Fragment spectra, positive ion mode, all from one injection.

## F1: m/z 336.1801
[93.0704,5] C7H9+;
[95.0860,7] C7H11+;
[107.0859,14] C8H11+;
[135.1169,14] C10H15+;
[145.1011,5] C11H13+;
[163.1117,14] C11H15O+;
[190.0861,20] C11H12NO2+;
[272.1661,8];
[273.1484,6] C17H21O3+ loss of CH5NO2;
[300.1601,19] C18H22NO3+ loss of 2 H2O;
[301.1431,9] C18H21O4+ loss of H2O + NH3;
[301.1735,5];
[318.1386,5];
[318.1702,94] C18H24NO4+ loss of H2O;
[318.2043,5];
[318.2442,5];
[319.1532,15];
[336.1806,100] precursor
Annotation: The ion is C18H26NO5+. (p = 1.00). Retention time: 5.9 min.

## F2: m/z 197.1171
[79.0548,8] C6H7+;
[81.0705,17] C6H9+;
[83.0497,6] C5H7O+;
[91.0547,43] C7H7+;
[93.0704,12] C7H9+;
[95.0496,6] C6H7O+;
[105.0702,32] C8H9+ loss of C3H8O3;
[107.0859,24] C8H11+ loss of C3H6O3;
[109.1015,40] C8H13+ loss of C3H4O3;
[119.0857,12] C9H11+ loss of C2H6O3;
[123.1169,7] C9H15+ loss of C2H2O3;
[133.1012,100];
[137.0961,8] C9H13O+ loss of C2H4O2;
[143.0855,9] C11H11+ loss of 3 H2O;
[151.1117,32] C10H15O+ loss of CH2O2;
[161.0960,20] C11H13O+ loss of 2 H2O;
[179.1067,12] C11H15O2+ loss of H2O;
[197.1170,8] precursor
Annotation: The ion is C11H17O3+. (p = 1.00). Retention time: 5.9 min.

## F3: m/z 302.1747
[107.0494,10] C7H7O+;
[135.0804,100] C9H11O+;
[168.1019,2];
[267.1376,11] C18H19O2+ loss of H2O + NH3;
[302.1749,52] precursor
Annotation: The ion is C18H24NO3+. Likely class: Benzene and substituted derivatives. (p = 1.00). Retention time: 6.0 min.

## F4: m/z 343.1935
[79.0548,15] C6H7+;
[81.0705,18] C6H9+;
[91.0548,12] C7H7+;
[93.0704,22] C7H9+;
[95.0860,19] C7H11+;
[105.0703,13] C8H9+;
[107.0859,16] C8H11+;
[119.0858,15] C9H11+;
[121.1014,10];
[131.0858,8] C10H11+;
[133.1011,9];
[135.0806,15] C9H11O+;
[145.1011,7] C11H13+;
[147.1169,7] C11H15+;
[157.1014,7] C12H13+;
[199.1480,8] C15H19+;
[302.1747,13];
[343.1945,100] precursor
Annotation: Level 4: C18H31O4S+. Retention time: 6.0 min.

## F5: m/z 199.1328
[79.0548,16] C6H7+;
[81.0704,8] C6H9+;
[93.0703,24] C7H9+;
[95.0859,12] C7H11+;
[97.0651,25] C6H9O+;
[105.0702,14] C8H9+ loss of C3H10O3;
[107.0858,26] C8H11+ loss of C3H8O3;
[109.0650,21] C7H9O+ loss of C4H10O2;
[119.0857,41] C9H11+ loss of C2H8O3;
[121.1013,98];
[123.0805,30];
[125.0961,8] C8H13O+ loss of C3H6O2;
[135.1168,42] C10H15+ loss of CH2O2 + H2O;
[139.1116,23] C9H15O+ loss of C2H4O2;
[145.1010,38] C11H13+ loss of 3 H2O;
[153.1272,9] C10H17O+ loss of CH2O2;
[163.1116,62] C11H15O+ loss of 2 H2O;
[181.1221,100] C11H17O2+ loss of H2O
Annotation: The ion is C11H19O3+. (p = 1.00). Retention time: 6.0 min.

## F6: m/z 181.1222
[79.0548,21] C6H7+;
[81.0704,9] C6H9+;
[91.0547,11] C7H7+ loss of C4H10O2;
[93.0703,31] C7H9+ loss of C4H8O2;
[95.0860,9] C7H11+ loss of C4H6O2;
[97.0652,27] C6H9O+ loss of C5H8O;
[105.0702,25] C8H9+ loss of C3H8O2;
[107.0858,30] C8H11+ loss of C3H6O2;
[109.0651,34] C7H9O+ loss of C4H8O;
[119.0857,34] C9H11+ loss of C2H6O2;
[121.1013,100];
[123.0806,42];
[135.0805,6] C9H11O+ loss of C2H6O;
[135.1168,23] C10H15+ loss of CH2O2;
[139.1117,12] C9H15O+ loss of C2H2O;
[145.1011,36] C11H13+ loss of 2 H2O;
[163.1116,59] C11H15O+ loss of H2O;
[181.1222,68] precursor
Annotation: The ion is C11H17O2+. May be an in-source fragment. (p = 1.00). Retention time: 6.0 min.

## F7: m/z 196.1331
[105.0702,3];
[107.0858,3];
[122.0966,3];
[133.0648,3];
[150.0913,11] C9H12NO+ loss of C2H6O;
[150.1273,3];
[152.1070,2];
[178.1225,100] C11H16NO+ loss of H2O;
[196.1331,80] precursor
Annotation: The ion is C11H18NO2+. (p = 1.00). Retention time: 6.0 min.

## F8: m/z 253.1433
[93.0703,17] C7H9+;
[107.0859,18] C8H11+;
[111.0807,21] C7H11O+;
[121.1013,24];
[123.0806,51];
[133.1013,21];
[135.0804,17] C9H11O+;
[139.0754,23] C8H11O2+;
[147.1168,29] C11H15+;
[151.0754,36] C9H11O2+;
[171.1167,21] C13H15+ loss of CH6O4;
[175.1117,28] C12H15O+ loss of C2H6O3;
[189.1274,33] C13H17O+ loss of CH2O2 + H2O;
[193.1223,31] C12H17O2+ loss of C2H4O2;
[207.1378,38] C13H19O2+ loss of CH2O2;
[217.1222,54] C14H17O2+ loss of 2 H2O;
[235.1326,100] C14H19O3+ loss of H2O;
[253.1414,97] precursor
Annotation: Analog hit: artemisinin | CC1CCC2C(C)C(=O)OC3OC4(C)CCC1C32OO4 | [M+H-H2O]+ | delta -12.0000 | -C. Ion formula C14H21O4+. Treat the relationship as a lead only. Retention time: 6.0 min.

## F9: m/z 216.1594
[79.0548,3];
[93.0703,5] C7H9+;
[95.0860,3];
[97.0652,6] C6H9O+;
[105.0702,3];
[107.0859,7] C8H11+;
[109.0651,5] C7H9O+;
[119.0857,13] C9H11+ loss of C2H11NO3;
[121.1013,31];
[123.0806,6];
[125.0962,4];
[135.1168,14] C10H15+ loss of CH7NO3;
[139.1117,5] C9H15O+ loss of C2H7NO2;
[145.1011,13] C11H13+ loss of H9NO3;
[153.1273,6] C10H17O+ loss of CH5NO2;
[163.1116,31] C11H15O+ loss of 2 H2O + NH3;
[181.1222,100] C11H17O2+ loss of H2O + NH3;
[199.1328,25] C11H19O3+ loss of NH3
Annotation: Ion C11H22NO3+, likely [M+NH4]+ of C11H18O3; structure open. (p = 0.99). Retention time: 6.0 min.
Candidates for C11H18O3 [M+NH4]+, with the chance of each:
- 5-(6-oxoheptyl)oxolan-2-one, CC(=O)CCCCCC1CCC(=O)O1 (30%)
- undecane-2,5,10-trione, CC(=O)CCCCC(=O)CCC(C)=O (12%)
- CC(=O)CCCCC1OC(=O)CC1C (in silico) (4%)
- something else (54%)

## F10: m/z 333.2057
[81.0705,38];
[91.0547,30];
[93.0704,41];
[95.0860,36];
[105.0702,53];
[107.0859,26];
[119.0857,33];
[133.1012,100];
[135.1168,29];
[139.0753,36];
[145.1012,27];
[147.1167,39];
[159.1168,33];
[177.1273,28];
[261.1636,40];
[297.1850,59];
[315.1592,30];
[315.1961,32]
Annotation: No confident match or formula. Retention time: 6.0 min.

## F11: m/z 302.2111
[107.0495,3] C7H7O+;
[109.0651,2] C7H9O+;
[123.0807,2];
[135.0805,35] C9H11O+;
[146.0962,3] C10H12N+;
[167.0702,2];
[179.1065,2] C11H15O2+;
[200.1430,2] C14H18N+;
[214.1590,2] C15H20N+ loss of C4H8O2;
[215.1664,2];
[221.1528,2];
[229.1831,2];
[231.1382,3] C15H19O2+ loss of C4H9N;
[239.1279,3];
[249.1487,5];
[267.1365,2];
[267.1598,4];
[302.2115,100] precursor
Annotation: The ion is C19H28NO2+. (p = 0.94). Retention time: 6.0 min.

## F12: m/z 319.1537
[99.0444,8] C5H7O2+;
[119.0857,9] C9H11+;
[145.1011,10] C11H13+;
[157.1010,8] C12H13+;
[173.0959,8] C12H13O+;
[213.1270,8] C15H17O+;
[217.0857,10] C13H13O3+;
[227.1428,10] C16H19O+ loss of C2H4O4;
[255.1380,11] C17H19O2+ loss of CH2O2 + H2O;
[259.1320,8];
[263.0912,20] C14H15O5+ loss of C4H8;
[273.1490,19] C17H21O3+ loss of CH2O2;
[277.1431,9] C16H21O4+ loss of C2H2O;
[283.1693,10];
[301.1437,23] C18H21O4+ loss of H2O;
[301.1798,13];
[301.8995,11];
[319.1534,100] precursor
Annotation: The ion is C18H23O5+. (p = 1.00). Retention time: 6.0 min.

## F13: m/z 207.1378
[83.0497,16] C5H7O+;
[95.0860,19] C7H11+;
[105.0702,20] C8H9+;
[107.0858,21] C8H11+;
[109.0651,19] C7H9O+ loss of C6H10O;
[119.0857,24] C9H11+ loss of C4H8O2;
[121.1013,15];
[123.0806,100];
[133.1012,19];
[147.0804,14] C10H11O+ loss of C3H8O;
[147.1168,29] C11H15+ loss of C2H4O2;
[149.0961,30] C10H13O+ loss of C3H6O;
[161.0960,23] C11H13O+ loss of C2H6O;
[161.1325,22] C12H17+ loss of CH2O2;
[165.1272,19] C11H17O+ loss of C2H2O;
[189.0907,27];
[189.1273,28] C13H17O+ loss of H2O;
[207.1376,95] precursor
Annotation: The ion is C13H19O2+. (p = 1.00) Possibly an in-source product of F8. Retention time: 6.1 min.

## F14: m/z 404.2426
[95.0860,3];
[121.0650,2];
[135.0804,12] C9H11O+;
[138.0912,2];
[344.2218,76] C21H30NO3+ loss of C2H4O2;
[404.2422,100] precursor
Annotation: Ion C23H34NO5+, likely [M+H]+ of C23H33NO5; structure open. (p = 0.94). Retention time: 6.1 min.

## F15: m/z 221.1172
[95.0860,18] C7H11+;
[99.0445,30] C5H7O2+;
[107.0859,19] C8H11+;
[119.0857,17] C9H11+;
[133.1013,24];
[135.0805,19] C9H11O+ loss of C4H6O2;
[137.0598,25] C8H9O2+ loss of C5H8O;
[137.0961,49] C9H13O+ loss of C4H4O2;
[147.1168,22] C11H15+ loss of C2H2O3;
[161.0960,29] C11H13O+ loss of C2H4O2;
[163.0753,25] C10H11O2+ loss of C3H6O;
[163.1117,36] C11H15O+ loss of C2H2O2;
[165.0547,19] C9H9O3+ loss of C4H8;
[175.1117,36] C12H15O+ loss of CH2O2;
[179.1066,81] C11H15O2+ loss of C2H2O;
[193.1223,100] C12H17O2+ loss of CO;
[203.1033,18];
[221.1162,98] precursor
Annotation: The ion is C13H17O3+. (p = 1.00). Retention time: 6.1 min.

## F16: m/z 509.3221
[84.0814,4] C5H10N+;
[93.0704,5] C7H9+;
[95.0495,4] C6H7O+;
[95.0860,12] C7H11+;
[105.0703,4];
[107.0860,5] C8H11+;
[109.0651,4];
[119.0856,5] C9H11+;
[121.0650,4] C8H9O+;
[123.0807,7];
[133.1011,4];
[135.0807,5] C9H11O+;
[150.1275,4] C10H16N+;
[228.1750,7] C16H22N+;
[246.1860,7] C16H24NO+;
[264.1956,25] C16H26NO2+;
[473.3016,19] C27H41N2O5+ loss of 2 H2O;
[491.3118,100] C27H43N2O6+ loss of H2O
Annotation: Best ion formula, uncertain: C27H45N2O7+. (p = 0.83). Retention time: 6.1 min.

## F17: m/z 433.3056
[93.0703,2] C7H9+;
[95.0496,2] C6H7O+;
[95.0860,2] C7H11+;
[98.0605,7] C5H8NO+;
[105.0703,2] C8H9+;
[107.0858,2] C8H11+;
[109.0652,2] C7H9O+;
[114.0915,2] C6H12NO+;
[121.1014,2];
[133.1013,2];
[164.1069,29] C10H14NO+;
[166.1225,2] C10H16NO+;
[176.1069,4] C11H14NO+;
[178.1227,2] C11H16NO+;
[397.2848,5] C25H37N2O2+ loss of 2 H2O;
[415.1689,2];
[415.2954,17] C25H39N2O3+ loss of H2O;
[433.3061,100] precursor
Annotation: The ion is C25H41N2O4+. (p = 1.00). Retention time: 6.1 min.

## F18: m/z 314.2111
[107.0858,2] C8H11+;
[109.1015,2];
[133.1013,2];
[187.1350,2];
[198.1127,1];
[200.1432,17] C14H18N+;
[214.1589,6] C15H20N+;
[215.1667,40] C15H21N+•;
[233.1168,1];
[233.1532,2];
[251.1279,2];
[261.1483,3];
[270.2214,6] C19H28N+ loss of CO2;
[279.1228,3];
[279.1589,3];
[297.1327,2];
[297.1689,2];
[314.2114,100] precursor
Annotation: The ion is C20H28NO2+. (p = 0.94). Retention time: 6.2 min.

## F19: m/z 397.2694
[81.0705,2];
[93.0704,3];
[95.0497,2];
[98.0969,5] C6H12N+;
[107.0859,3] C8H11+;
[109.0651,2];
[145.1010,2];
[152.1434,3] C10H18N+;
[159.1168,2];
[182.1541,5] C11H20NO+;
[244.2060,5] C17H26N+;
[261.2321,3] C17H29N2+;
[262.2166,4] C17H28NO+;
[279.2430,71] C17H31N2O+;
[297.2534,35] C17H33N2O2+;
[362.1673,3];
[379.2589,15] C21H35N2O4+ loss of H2O;
[397.2695,100] precursor
Annotation: Ion C21H37N2O5+, likely [M+H]+ of C21H36N2O5; structure open. (p = 0.86). Retention time: 6.2 min.

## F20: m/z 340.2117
[79.0549,20] C6H7+;
[91.0547,31] C7H7+;
[93.0704,24] C7H9+;
[105.0702,24] C8H9+;
[107.0495,18] C7H7O+;
[117.0702,21] C9H9+;
[119.0858,26] C9H11+;
[129.0701,15] C10H9+;
[131.0857,30] C10H11+;
[133.1012,17];
[145.1011,19] C11H13+;
[157.1011,16] C12H13+;
[171.1168,15] C13H15+;
[286.1800,21] C18H24NO2+ loss of 3 H2O;
[304.1909,49] C18H26NO3+ loss of 2 H2O;
[305.1382,23];
[322.2015,100] C18H28NO4+ loss of H2O;
[323.1487,22]
Annotation: The ion is C18H30NO5+. (p = 1.00). Retention time: 6.2 min.

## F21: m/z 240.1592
[84.0813,2] C5H10N+;
[93.0705,1] C7H9+;
[95.0860,2] C7H11+;
[98.0969,4] C6H12N+;
[100.0761,2] C5H10NO+;
[123.0806,1];
[124.1123,6] C8H14N+;
[152.1435,2] C10H18N+ loss of C3H4O3;
[176.1430,4] C12H18N+ loss of CH2O2 + H2O;
[178.1592,2] C12H20N+ loss of CH2O3;
[194.1539,15] C12H20NO+ loss of CH2O2;
[196.1696,8] C12H22NO+ loss of CO2;
[204.1380,4] C13H18NO+ loss of 2 H2O;
[205.1225,2] C13H17O2+ loss of H2O + NH3;
[212.1645,8] C12H22NO2+ loss of CO;
[222.1488,21] C13H20NO2+ loss of H2O;
[223.1324,2] C13H19O3+ loss of NH3;
[240.1591,100] precursor
Annotation: The ion is C13H22NO3+. (p = 1.00). Retention time: 6.2 min.

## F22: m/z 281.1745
[95.0860,6] C7H11+;
[107.0860,8] C8H11+;
[119.0858,8] C9H11+;
[123.0807,19];
[133.1013,8];
[147.1168,7] C11H15+;
[159.1169,6] C12H15+;
[161.0960,6] C11H13O+;
[175.1118,9] C12H15O+;
[203.1066,6] C13H15O2+ loss of C3H10O2;
[217.1223,10] C14H17O2+ loss of C2H8O2;
[221.1164,6];
[235.1325,13] C14H19O3+ loss of C2H6O;
[245.1170,7];
[245.1535,9] C16H21O2+ loss of 2 H2O;
[263.1285,12];
[263.1647,31] C16H23O3+ loss of H2O;
[281.1752,100] precursor
Annotation: The ion is C16H25O4+. (p = 0.99). Retention time: 6.2 min.

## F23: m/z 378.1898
[93.0704,32] C7H9+;
[107.0859,41] C8H11+;
[109.0653,32] C7H9O+;
[119.0857,36] C9H11+;
[133.1012,32];
[135.0804,30] C9H11O+;
[145.1012,33] C11H13+;
[157.1011,32] C12H13+;
[159.1170,30] C12H15+;
[171.1168,34] C13H15+;
[255.1378,33] C17H19O2+;
[269.1537,40] C18H21O2+;
[297.1487,55] C19H21O3+ loss of CH7NO3;
[315.1592,67] C19H23O4+ loss of CH5NO2;
[333.1686,50];
[343.1540,69] C20H23O5+ loss of H2O + NH3;
[343.1911,32];
[361.1645,100] C20H25O6+ loss of NH3
Annotation: The ion is C20H28NO6+. (p = 0.95). Retention time: 6.2 min.

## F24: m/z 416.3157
[81.0705,1];
[95.0859,1];
[120.0810,1];
[158.0961,1] C11H12N+;
[160.1121,5] C11H14N+;
[184.1121,2] C13H14N+;
[186.1278,27] C13H16N+;
[188.1434,3] C13H18N+;
[198.1274,1];
[200.1434,2] C14H18N+;
[212.1434,3] C15H18N+;
[214.1589,1] C15H20N+;
[215.1666,2];
[226.1590,11] C16H20N+;
[228.1747,2] C16H22N+;
[380.2948,2] C26H38NO+ loss of 2 H2O;
[398.3092,2];
[416.3152,100] precursor
Annotation: The ion is C26H42NO3+. (p = 0.99). Retention time: 6.3 min.

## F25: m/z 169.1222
[79.0549,8] C6H7+ loss of C4H10O2;
[81.0705,100] C6H9+ loss of C4H8O2;
[83.0861,23] C6H11+ loss of C4H6O2;
[85.0653,7] C5H9O+ loss of C5H8O;
[91.0547,9] C7H7+ loss of C3H10O2;
[93.0703,22] C7H9+ loss of C3H8O2;
[95.0496,4];
[95.0860,10] C7H11+ loss of C3H6O2;
[105.0702,15] C8H9+ loss of C2H8O2;
[107.0859,9] C8H11+ loss of C2H6O2;
[109.0651,8] C7H9O+ loss of C3H8O;
[109.1015,21] C8H13+ loss of C2H4O2;
[111.0807,9] C7H11O+ loss of C3H6O;
[123.0808,4];
[123.1170,49] C9H15+ loss of CH2O2;
[133.1012,17];
[151.1118,5] C10H15O+ loss of H2O;
[169.1221,5] precursor
Annotation: The ion is C10H17O2+. (p = 1.00). Retention time: 6.3 min.

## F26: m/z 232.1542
[81.0704,3];
[93.0703,3];
[99.0444,3];
[105.0701,2];
[107.0858,6] C8H11+;
[109.0650,5] C7H9O+;
[109.1014,14] C8H13+;
[119.0857,11] C9H11+;
[123.1169,3];
[127.0754,2];
[133.1012,16];
[137.0960,3];
[151.1116,30] C10H15O+ loss of CH7NO3;
[161.0959,7] C11H13O+ loss of H9NO3;
[169.1222,17] C10H17O2+ loss of CH5NO2;
[179.1065,34] C11H15O2+ loss of 2 H2O + NH3;
[197.1171,100] C11H17O3+ loss of H2O + NH3;
[215.1276,24] C11H19O4+ loss of NH3
Annotation: The ion is C11H22NO4+. (p = 1.00). Retention time: 6.3 min.

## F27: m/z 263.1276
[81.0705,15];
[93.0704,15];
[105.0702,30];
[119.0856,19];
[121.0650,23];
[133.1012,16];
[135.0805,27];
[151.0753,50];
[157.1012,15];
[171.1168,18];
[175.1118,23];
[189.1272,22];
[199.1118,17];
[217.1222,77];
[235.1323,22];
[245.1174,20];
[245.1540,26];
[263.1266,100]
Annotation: Unassigned. Retention time: 6.3 min.

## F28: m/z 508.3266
[81.0341,2];
[81.0704,3] C6H9+;
[82.0657,2];
[91.0547,2];
[93.0703,4] C7H9+;
[105.0702,1];
[109.0651,2];
[110.0967,64] C7H12N+;
[150.1277,2];
[416.3154,5];
[434.3261,12] C26H44NO4+ loss of C2H2O3;
[454.2948,2];
[472.3055,16] C28H42NO5+ loss of 2 H2O;
[490.3159,56] C28H44NO6+ loss of H2O;
[508.3267,100] precursor
Annotation: The ion is C28H46NO7+. (p = 1.00). Retention time: 6.3 min.

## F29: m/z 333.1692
[107.0859,13] C8H11+;
[119.0858,14] C9H11+;
[133.1013,14];
[145.1012,14] C11H13+;
[157.1011,14] C12H13+;
[159.1169,12] C12H15+;
[171.1166,14] C13H15+;
[213.1274,10] C15H17O+;
[227.1429,13] C16H19O+;
[234.1569,12];
[269.1532,20] C18H21O2+ loss of CH2O2 + H2O;
[287.1640,23] C18H23O3+ loss of CH2O2;
[297.1483,15] C19H21O3+ loss of 2 H2O;
[301.1179,22];
[315.1192,21];
[315.1588,43] C19H23O4+ loss of H2O;
[315.1955,11];
[333.1685,100] precursor
Annotation: The ion is C19H25O5+. (p = 1.00). Retention time: 6.3 min.

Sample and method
Source given for the study: environmental samples
Mass spectrometer: Q Exactive
Study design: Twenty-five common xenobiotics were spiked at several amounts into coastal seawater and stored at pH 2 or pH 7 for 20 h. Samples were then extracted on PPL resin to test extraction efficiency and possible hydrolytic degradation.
This injection: storage ph: 7; dose: 10 ng; material: seawater extracted on PPL resin; treatment: xenobiotic mix spike; setting: coastal seawater pier; time: 20 h
Dataset: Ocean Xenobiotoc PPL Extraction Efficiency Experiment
